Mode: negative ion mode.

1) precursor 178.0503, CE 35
178.050; 532 [C9H8NO3- (precursor)]
135.064; 70
134.061; 999 [C8H8NO- (loss of CO2)]
134.024; 22
77.039; 34
56.014; 41 [C2H2NO- (loss of C7H6O2)]
Result: Ion formula C9H8NO3-; adduct and structure open. Confidence 1.00. Retention time: 379 s.

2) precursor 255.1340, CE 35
177.055; 44 [C10H9O3- (loss of C2H10N2O)]
170.118; 42 [C9H16NO2- (loss of C3H3NO2)]
147.066; 78
146.065; 741
145.061; 999 [C5H9N2O3- (loss of C7H10O)]
128.054; 129
128.035; 33
127.051; 204 [C5H7N2O2- (loss of C7H12O2)]
109.041; 24
74.025; 55 [C2H4NO2- (loss of C10H15NO2)]
Result: Likely formula C12H20N2O4 ([M-H]-, ion C12H19N2O4-). Likely class: Carboxylic acids and derivatives. Confidence 0.98. Retention time: 379 s.
Ranked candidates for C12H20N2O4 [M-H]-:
  5-amino-2-(hept-2-enoylamino)-5-oxopentanoic acid, CCCCC=CC(=O)NC(CCC(N)=O)C(=O)O (in silico): 0.11
  N(2)-[(2E)-3-methylhex-2-enoyl]-glutamine, CCCC(C)=CC(=O)NC(CCC(N)=O)C(=O)O: 0.07
  not listed: 0.82

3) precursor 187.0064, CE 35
187.006; 964 [C7H7O4S- (precursor)]
108.053; 63
107.050; 999 [C7H7O- (loss of SO3)]
80.965; 85 [HO3S- (loss of C7H6O)]
79.957; 327
Result: Ion formula C7H7O4S-; adduct and structure open. Likely class: Organic sulfuric acids and derivatives. Confidence 1.00. Retention time: 379 s.

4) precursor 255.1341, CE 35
146.065; 45
145.061; 999 [C5H9N2O3- (loss of C7H10O)]
128.035; 31
127.051; 185 [C5H7N2O2- (loss of C7H12O2)]
Result: Ion formula C12H19N2O4-; adduct and structure open. Likely class: Carboxylic acids and derivatives. Confidence 1.00. Retention time: 379 s.

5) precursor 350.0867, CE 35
193.035; 398 [C6H9O7- (loss of C10H7NO)]
174.055; 299 [C10H8NO2- (loss of C6H8O6)]
113.024; 999 [C5H5O3-]
103.003; 230 [C3H3O4-]
99.008; 132 [C4H3O3-]
89.024; 204 [C3H5O3-]
85.029; 538 [C4H5O2-]
72.993; 270 [C2HO3-]
71.014; 191 [C3H3O2-]
59.014; 368 [C2H3O2-]
Result: Likely formula C16H17NO8 ([M-H]-, ion C16H16NO8-). Confidence 1.00. Retention time: 379 s.
Ranked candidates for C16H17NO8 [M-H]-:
  Indolylacetylglucuronide, O=C(Cc1c[nH]c2ccccc12)OC1OC(C(=O)O)C(O)C(O)C1O: 0.14
  not listed: 0.86

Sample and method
Acquired on: Thermo Orbitrap Exploris 480
Run type: pooled QC
This injection: sample source: Solvent Mixture; chromatography: Reversed phase; ACQUITY UPLC HSS C18 (100 x 2.1mm,1.8um); material: Urine
Dataset: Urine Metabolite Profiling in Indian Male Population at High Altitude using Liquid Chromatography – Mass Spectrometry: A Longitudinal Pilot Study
